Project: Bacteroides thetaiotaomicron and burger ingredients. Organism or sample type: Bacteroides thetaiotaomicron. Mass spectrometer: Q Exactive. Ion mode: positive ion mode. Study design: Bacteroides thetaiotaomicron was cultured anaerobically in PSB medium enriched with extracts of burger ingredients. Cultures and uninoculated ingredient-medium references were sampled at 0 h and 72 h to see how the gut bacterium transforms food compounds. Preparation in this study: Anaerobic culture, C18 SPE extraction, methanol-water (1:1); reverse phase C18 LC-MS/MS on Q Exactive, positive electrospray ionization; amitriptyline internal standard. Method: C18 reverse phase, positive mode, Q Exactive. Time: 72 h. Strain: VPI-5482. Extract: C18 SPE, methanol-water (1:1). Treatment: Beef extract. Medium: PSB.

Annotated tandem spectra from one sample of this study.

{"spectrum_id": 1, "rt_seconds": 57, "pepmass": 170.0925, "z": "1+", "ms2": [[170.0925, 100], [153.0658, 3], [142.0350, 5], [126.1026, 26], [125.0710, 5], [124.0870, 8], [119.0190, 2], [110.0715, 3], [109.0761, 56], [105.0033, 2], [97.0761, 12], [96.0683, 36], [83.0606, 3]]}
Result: The ion is C7H12N3O2+. Likely class: Carboxylic acids and derivatives. May be an in-source fragment. (p = 1.00).
Peak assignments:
170.0925 C7H12N3O2+ precursor
153.0658 C7H9N2O2+
126.1026 C6H12N3+
125.0710 C6H9N2O+
124.0870 C6H10N3+
110.0715 C5H8N3+
109.0761 C6H9N2+
97.0761 C5H9N2+
83.0606 C4H7N2+

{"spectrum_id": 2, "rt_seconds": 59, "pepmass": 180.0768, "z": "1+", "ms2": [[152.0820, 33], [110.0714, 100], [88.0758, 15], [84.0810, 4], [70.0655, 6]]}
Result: The ion is C8H10N3O2+. (p = 1.00).
Peak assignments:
152.0820 C7H10N3O+
110.0714 C5H8N3+
70.0655 C4H8N+

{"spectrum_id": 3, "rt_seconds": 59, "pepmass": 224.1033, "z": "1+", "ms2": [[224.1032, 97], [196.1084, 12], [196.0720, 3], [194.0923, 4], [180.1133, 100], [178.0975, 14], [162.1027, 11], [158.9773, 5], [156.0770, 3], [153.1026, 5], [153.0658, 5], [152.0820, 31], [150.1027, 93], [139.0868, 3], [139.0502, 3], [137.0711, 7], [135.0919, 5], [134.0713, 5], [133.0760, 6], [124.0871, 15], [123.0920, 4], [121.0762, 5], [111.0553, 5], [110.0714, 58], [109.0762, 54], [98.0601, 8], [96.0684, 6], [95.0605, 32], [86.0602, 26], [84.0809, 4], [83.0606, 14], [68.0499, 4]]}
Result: The ion is C10H14N3O3+. (p = 0.95).
Peak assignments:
224.1032 C10H14N3O3+ precursor
196.1084 C9H14N3O2+
194.0923 C9H12N3O2+
180.1133 C9H14N3O+
178.0975 C9H12N3O+
162.1027 C9H12N3+
153.1026 C8H13N2O+
153.0658 C7H9N2O2+
152.0820 C7H10N3O+
150.1027 C8H12N3+
137.0711 C7H9N2O+
135.0919 C8H11N2+
134.0713 C7H8N3+
133.0760 C8H9N2+
124.0871 C6H10N3+
123.0920 C7H11N2+
121.0762 C7H9N2+
111.0553 C5H7N2O+
110.0714 C5H8N3+
109.0762 C6H9N2+
98.0601 C5H8NO+
95.0605 C5H7N2+
86.0602 C4H8NO+
84.0809 C5H10N+
83.0606 C4H7N2+

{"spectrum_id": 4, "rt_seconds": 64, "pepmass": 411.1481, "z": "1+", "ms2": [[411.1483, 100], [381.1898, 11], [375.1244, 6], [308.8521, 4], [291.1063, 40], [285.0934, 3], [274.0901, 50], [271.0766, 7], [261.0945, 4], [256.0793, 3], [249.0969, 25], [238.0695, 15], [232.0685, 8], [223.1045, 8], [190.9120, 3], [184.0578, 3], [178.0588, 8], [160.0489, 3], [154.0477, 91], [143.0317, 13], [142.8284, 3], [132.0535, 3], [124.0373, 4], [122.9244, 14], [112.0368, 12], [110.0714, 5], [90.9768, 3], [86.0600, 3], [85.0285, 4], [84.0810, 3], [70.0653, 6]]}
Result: Ion C15H24N4NaO8+, likely [M+Na]+ of C15H24N4O8; structure open. Another ion of the same compound would help confirm this. (p = 0.90).
Peak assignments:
411.1483 C15H24N4NaO8+ precursor
274.0901 C9H17NNaO7+
261.0945 C9H18NaO7+
238.0695 C9H13NNaO5+
232.0685 C9H11N3NaO3+
223.1045 C6H15N4O5+
178.0588 C6H9N3NaO2+
154.0477 C5H9NNaO3+
143.0317 C4H8NaO4+
124.0373 C4H7NNaO2+
112.0368 C3H7NNaO2+
110.0714 C5H8N3+
85.0285 C4H5O2+
70.0653 C4H8N+

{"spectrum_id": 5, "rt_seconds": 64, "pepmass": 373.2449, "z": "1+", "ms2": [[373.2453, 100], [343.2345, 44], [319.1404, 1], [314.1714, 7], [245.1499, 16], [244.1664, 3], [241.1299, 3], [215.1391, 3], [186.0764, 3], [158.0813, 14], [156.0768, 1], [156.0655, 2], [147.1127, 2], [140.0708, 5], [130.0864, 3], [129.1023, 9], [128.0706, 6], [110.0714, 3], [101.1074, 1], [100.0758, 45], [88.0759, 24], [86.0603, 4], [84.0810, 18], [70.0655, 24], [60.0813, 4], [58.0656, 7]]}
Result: The ion is C17H33N4O5+. (p = 0.93).
Peak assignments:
373.2453 C17H33N4O5+ precursor
343.2345 C16H31N4O4+
314.1714 C14H24N3O5+
245.1499 C11H21N2O4+
244.1664 C11H22N3O3+
241.1299 C10H17N4O3+
215.1391 C10H19N2O3+
186.0764 C8H12NO4+
158.0813 C7H12NO3+
156.0655 C7H10NO3+
147.1127 C6H15N2O2+
140.0708 C7H10NO2+
130.0864 C6H12NO2+
129.1023 C6H13N2O+
128.0706 C6H10NO2+
110.0714 C5H8N3+
100.0758 C5H10NO+
88.0759 C4H10NO+
86.0603 C4H8NO+
84.0810 C5H10N+
70.0655 C4H8N+
60.0813 C3H10N+
58.0656 C3H8N+

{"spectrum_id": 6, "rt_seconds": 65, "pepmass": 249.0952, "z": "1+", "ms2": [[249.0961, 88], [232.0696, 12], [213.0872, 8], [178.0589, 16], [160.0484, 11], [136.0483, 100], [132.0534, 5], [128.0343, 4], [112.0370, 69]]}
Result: The ion is C9H14N4NaO3+. Likely class: Peptidomimetics. (p = 0.94).
Peak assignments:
249.0961 C9H14N4NaO3+ precursor
232.0696 C9H11N3NaO3+
178.0589 C6H9N3NaO2+
160.0484 C6H7N3NaO+
136.0483 C4H7N3NaO+
132.0534 C5H7N3Na+
112.0370 C3H7NNaO2+

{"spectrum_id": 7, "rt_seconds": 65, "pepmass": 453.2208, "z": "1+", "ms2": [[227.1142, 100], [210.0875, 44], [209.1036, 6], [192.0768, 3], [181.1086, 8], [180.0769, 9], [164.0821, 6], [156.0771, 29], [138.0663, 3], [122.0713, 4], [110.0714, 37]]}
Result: The ion is C18H29N8O6+. Likely class: Peptidomimetics. (p = 1.00).
Peak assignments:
227.1142 C9H15N4O3+
210.0875 C9H12N3O3+
209.1036 C9H13N4O2+
181.1086 C8H13N4O+
180.0769 C8H10N3O2+
164.0821 C8H10N3O+
156.0771 C6H10N3O2+
110.0714 C5H8N3+

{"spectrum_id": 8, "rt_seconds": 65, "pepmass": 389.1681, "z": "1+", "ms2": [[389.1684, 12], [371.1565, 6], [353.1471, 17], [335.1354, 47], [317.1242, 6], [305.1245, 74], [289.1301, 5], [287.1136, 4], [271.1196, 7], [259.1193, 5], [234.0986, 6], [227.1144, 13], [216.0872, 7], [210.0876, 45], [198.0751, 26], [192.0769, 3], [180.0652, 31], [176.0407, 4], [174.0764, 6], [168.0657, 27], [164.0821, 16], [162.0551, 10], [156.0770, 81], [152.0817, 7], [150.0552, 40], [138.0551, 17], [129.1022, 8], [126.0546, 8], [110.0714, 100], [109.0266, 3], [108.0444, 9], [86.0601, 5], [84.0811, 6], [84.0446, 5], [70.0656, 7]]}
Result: Ion C15H25N4O8+, likely [M+H]+ of C15H24N4O8; structure open. Likely class: Peptidomimetics. (p = 0.99).
Possible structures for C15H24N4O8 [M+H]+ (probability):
O=C(CCNCC(=O)C(O)C(O)C(O)CO)NC(Cc1cnc[nH]1)C(=O)O (in silico): 17%
O=C(CCNCC1(O)OC(CO)C(O)C1O)NC(Cc1cnc[nH]1)C(=O)O (in silico): 3%
not listed: 80%
Peak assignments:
389.1684 C15H25N4O8+ precursor
371.1565 C15H23N4O7+
353.1471 C15H21N4O6+
335.1354 C15H19N4O5+
289.1301 C14H17N4O3+
271.1196 C14H15N4O2+
259.1193 C13H15N4O2+
227.1144 C9H15N4O3+
216.0872 C9H14NO5+
210.0876 C9H12N3O3+
198.0751 C7H10N4O3+•
180.0652 C9H10NO3+
174.0764 C7H12NO4+
168.0657 C8H10NO3+
164.0821 C8H10N3O+
162.0551 C9H8NO2+
156.0770 C6H10N3O2+
152.0817 C7H10N3O+
150.0552 C8H8NO2+
138.0551 C7H8NO2+
129.1022 C6H13N2O+
126.0546 C6H8NO2+
110.0714 C5H8N3+
108.0444 C6H6NO+
86.0601 C4H8NO+
84.0811 C5H10N+
84.0446 C4H6NO+
70.0656 C4H8N+

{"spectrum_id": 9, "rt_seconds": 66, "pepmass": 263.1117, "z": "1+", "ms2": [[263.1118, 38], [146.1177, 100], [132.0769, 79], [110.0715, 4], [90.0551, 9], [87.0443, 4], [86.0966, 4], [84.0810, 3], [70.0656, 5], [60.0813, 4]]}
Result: Best structure, with high confidence: Anserine, Cn1cncc1CC(NC(=O)CCN)C(=O)O (C10H16N4O3, [M+Na]+). Likely class: Peptidomimetics. Another ion of the same compound would help confirm this. (p = 0.90).
Peak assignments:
263.1118 C10H16N4NaO3+ precursor
146.1177 C7H16NO2+
132.0769 C4H10N3O2+
90.0551 C3H8NO2+
87.0443 C4H7O2+
70.0656 C4H8N+
60.0813 C3H10N+

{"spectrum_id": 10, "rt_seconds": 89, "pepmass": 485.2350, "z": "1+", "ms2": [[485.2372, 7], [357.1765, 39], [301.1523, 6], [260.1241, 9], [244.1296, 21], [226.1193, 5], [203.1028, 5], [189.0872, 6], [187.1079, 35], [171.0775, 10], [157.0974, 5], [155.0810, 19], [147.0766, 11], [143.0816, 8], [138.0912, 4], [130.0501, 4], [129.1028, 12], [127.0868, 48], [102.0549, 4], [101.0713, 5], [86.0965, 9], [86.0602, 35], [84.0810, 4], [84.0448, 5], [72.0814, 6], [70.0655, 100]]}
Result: Ion C20H33N6O8+, likely [M+H]+ of C20H32N6O8; structure open. Likely class: Polypeptides. (p = 0.93).
Peak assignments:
485.2372 C20H33N6O8+ precursor
357.1765 C15H25N4O6+
260.1241 C10H18N3O5+
244.1296 C10H18N3O4+
226.1193 C10H16N3O3+
203.1028 C8H15N2O4+
189.0872 C7H13N2O4+
187.1079 C8H15N2O3+
171.0775 C7H11N2O3+
157.0974 C7H13N2O2+
155.0810 C7H11N2O2+
147.0766 C5H11N2O3+
143.0816 C6H11N2O2+
130.0501 C5H8NO3+
129.1028 C6H13N2O+
127.0868 C6H11N2O+
102.0549 C4H8NO2+
101.0713 C4H9N2O+
86.0965 C5H12N+
86.0602 C4H8NO+
84.0810 C5H10N+
84.0448 C4H6NO+
72.0814 C4H10N+
70.0655 C4H8N+

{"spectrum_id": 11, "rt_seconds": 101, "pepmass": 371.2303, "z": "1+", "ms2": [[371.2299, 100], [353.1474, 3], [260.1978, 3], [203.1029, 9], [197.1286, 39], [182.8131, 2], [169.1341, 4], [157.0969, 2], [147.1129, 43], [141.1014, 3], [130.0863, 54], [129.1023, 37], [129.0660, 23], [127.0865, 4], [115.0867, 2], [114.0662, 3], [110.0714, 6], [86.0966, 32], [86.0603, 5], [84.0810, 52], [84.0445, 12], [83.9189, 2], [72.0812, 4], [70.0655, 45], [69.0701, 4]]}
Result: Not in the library, but it fragments like PyroGlu-Pro-Lys (NCCCCC(NC(=O)C1CCCN1C(=O)C1CCC(=O)N1)C(=O)O) offset by +16.0313 = +CH4. Formula C17H30N4O5, [M+H]+. The link is tentative.
Peak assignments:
371.2299 C17H31N4O5+ precursor
260.1978 C12H26N3O3+
197.1286 C10H17N2O2+
147.1129 C6H15N2O2+
130.0863 C6H12NO2+
129.1023 C6H13N2O+
86.0966 C5H12N+
84.0810 C5H10N+
84.0445 C4H6NO+
70.0655 C4H8N+

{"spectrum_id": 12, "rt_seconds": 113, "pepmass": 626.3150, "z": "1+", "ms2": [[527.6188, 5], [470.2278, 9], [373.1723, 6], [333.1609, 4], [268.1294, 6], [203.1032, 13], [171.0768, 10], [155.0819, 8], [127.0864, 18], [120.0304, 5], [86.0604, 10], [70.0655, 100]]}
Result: Ion C27H44N7O10+, likely [M+H]+ of C27H43N7O10; structure open. Likely class: Polypeptides. (p = 0.97).
Peak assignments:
470.2278 C25H32N3O6+
373.1723 C15H25N4O7+
268.1294 C12H18N3O4+
203.1032 C8H15N2O4+
171.0768 C7H11N2O3+
155.0819 C7H11N2O2+
127.0864 C6H11N2O+
86.0604 C4H8NO+
70.0655 C4H8N+

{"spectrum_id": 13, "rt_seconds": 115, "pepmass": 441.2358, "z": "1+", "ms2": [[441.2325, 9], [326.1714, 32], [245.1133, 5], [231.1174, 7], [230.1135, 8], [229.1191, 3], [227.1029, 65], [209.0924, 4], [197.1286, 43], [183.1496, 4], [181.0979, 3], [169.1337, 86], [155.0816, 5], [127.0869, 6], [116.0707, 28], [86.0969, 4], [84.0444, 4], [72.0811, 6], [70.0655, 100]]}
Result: Ion C20H33N4O7+, likely [M+H]+ of C20H32N4O7; structure open. Likely class: Polypeptides. (p = 0.98).
Possible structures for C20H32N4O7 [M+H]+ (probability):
CC(C)C(NC(=O)C1CCCN1)C(=O)NC(CCC(=O)O)C(=O)N1CCCC1C(=O)O (in silico): 22%
not listed: 78%
Peak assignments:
441.2325 C20H33N4O7+ precursor
326.1714 C15H24N3O5+
245.1133 C10H17N2O5+
231.1174 C18H15+
230.1135 C9H16N3O4+
227.1029 C10H15N2O4+
197.1286 C10H17N2O2+
169.1337 C9H17N2O+
155.0816 C7H11N2O2+
127.0869 C6H11N2O+
116.0707 C5H10NO2+
84.0444 C4H6NO+
72.0811 C4H10N+
70.0655 C4H8N+

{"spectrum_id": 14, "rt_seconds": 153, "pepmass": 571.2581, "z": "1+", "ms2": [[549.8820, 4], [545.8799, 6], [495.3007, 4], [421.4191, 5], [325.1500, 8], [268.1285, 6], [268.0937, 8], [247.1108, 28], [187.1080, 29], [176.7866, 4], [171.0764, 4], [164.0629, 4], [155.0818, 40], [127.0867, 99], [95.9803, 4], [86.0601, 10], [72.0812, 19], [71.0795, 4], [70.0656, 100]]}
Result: Ion C24H39N6O8S+, likely [M+H]+ of C24H38N6O8S; structure open. (p = 0.97).
Possible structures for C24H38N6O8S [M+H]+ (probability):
CSCCC(NC(=O)C1CCCN1C(=O)CNC(=O)C1CC(O)CN1C(=O)C1CCCN1C(=O)CN)C(=O)O (in silico): 17%
not listed: 83%
Peak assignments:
268.0937 C11H14N3O5+
247.1108 C10H19N2O3S+
187.1080 C8H15N2O3+
155.0818 C7H11N2O2+
127.0867 C6H11N2O+
86.0601 C4H8NO+
72.0812 C4H10N+
70.0656 C4H8N+

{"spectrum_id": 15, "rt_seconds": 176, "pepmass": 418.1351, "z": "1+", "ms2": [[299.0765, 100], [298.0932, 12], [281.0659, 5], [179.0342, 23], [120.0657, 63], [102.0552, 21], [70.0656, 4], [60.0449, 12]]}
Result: The ion is C17H24NO11+. (p = 1.00).
Peak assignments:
299.0765 C13H15O8+
298.0932 C13H16NO7+
281.0659 C13H13O7+
179.0342 C9H7O4+
120.0657 C4H10NO3+
102.0552 C4H8NO2+
60.0449 C2H6NO+

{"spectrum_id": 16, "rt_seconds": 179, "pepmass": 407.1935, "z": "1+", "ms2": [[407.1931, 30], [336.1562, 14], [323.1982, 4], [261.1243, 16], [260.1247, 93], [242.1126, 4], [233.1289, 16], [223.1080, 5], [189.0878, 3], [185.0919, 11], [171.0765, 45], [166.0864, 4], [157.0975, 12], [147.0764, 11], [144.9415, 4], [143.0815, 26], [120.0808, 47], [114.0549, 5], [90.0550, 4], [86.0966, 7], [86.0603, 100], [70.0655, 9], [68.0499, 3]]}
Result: Ion C19H27N4O6+, likely [M+H]+ of C19H26N4O6; structure open. Likely class: Carboxylic acids and derivatives. (p = 0.98).
Possible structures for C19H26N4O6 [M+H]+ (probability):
CC(NC(=O)CNC(=O)C1CC(O)CN1C(=O)C(N)Cc1ccccc1)C(=O)O (in silico): 20%
not listed: 80%
Peak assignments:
407.1931 C19H27N4O6+ precursor
336.1562 C16H22N3O5+
323.1982 C17H27N2O4+
261.1243 C14H17N2O3+
260.1247 C10H18N3O5+
233.1289 C13H17N2O2+
223.1080 C11H15N2O3+
185.0919 C8H13N2O3+
171.0765 C7H11N2O3+
157.0975 C7H13N2O2+
147.0764 C5H11N2O3+
143.0815 C6H11N2O2+
120.0808 C8H10N+
114.0549 C5H8NO2+
86.0966 C5H12N+
86.0603 C4H8NO+
70.0655 C4H8N+

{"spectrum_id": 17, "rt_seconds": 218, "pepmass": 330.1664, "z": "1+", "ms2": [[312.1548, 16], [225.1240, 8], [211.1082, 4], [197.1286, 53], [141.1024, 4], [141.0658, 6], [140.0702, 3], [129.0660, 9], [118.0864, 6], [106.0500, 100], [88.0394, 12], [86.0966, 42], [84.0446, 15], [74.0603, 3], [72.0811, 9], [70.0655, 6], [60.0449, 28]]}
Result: The ion is C14H24N3O6+. (p = 0.99).
Peak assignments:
312.1548 C14H22N3O5+
225.1240 C11H17N2O3+
197.1286 C10H17N2O2+
141.0658 C6H9N2O2+
129.0660 C5H9N2O2+
118.0864 C5H12NO2+
106.0500 C3H8NO3+
88.0394 C3H6NO2+
86.0966 C5H12N+
84.0446 C4H6NO+
72.0811 C4H10N+
70.0655 C4H8N+
60.0449 C2H6NO+

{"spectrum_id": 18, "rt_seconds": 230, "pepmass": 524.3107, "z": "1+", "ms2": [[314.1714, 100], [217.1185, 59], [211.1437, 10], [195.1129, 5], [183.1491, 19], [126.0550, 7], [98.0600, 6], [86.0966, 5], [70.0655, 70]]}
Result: Ion C25H42N5O7+, likely [M+H]+ of C25H41N5O7; structure open. Likely class: Polypeptides. (p = 0.98).
Possible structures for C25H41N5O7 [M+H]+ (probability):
CCC(C)C(NC(=O)C1CCCN1)C(=O)N1CCCC1C(=O)N1CCCC1C(=O)NC(C(=O)O)C(C)O (in silico): 13%
not listed: 87%
Peak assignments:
314.1714 C14H24N3O5+
217.1185 C9H17N2O4+
211.1437 C11H19N2O2+
195.1129 C10H15N2O2+
183.1491 C10H19N2O+
126.0550 C6H8NO2+
98.0600 C5H8NO+
86.0966 C5H12N+
70.0655 C4H8N+
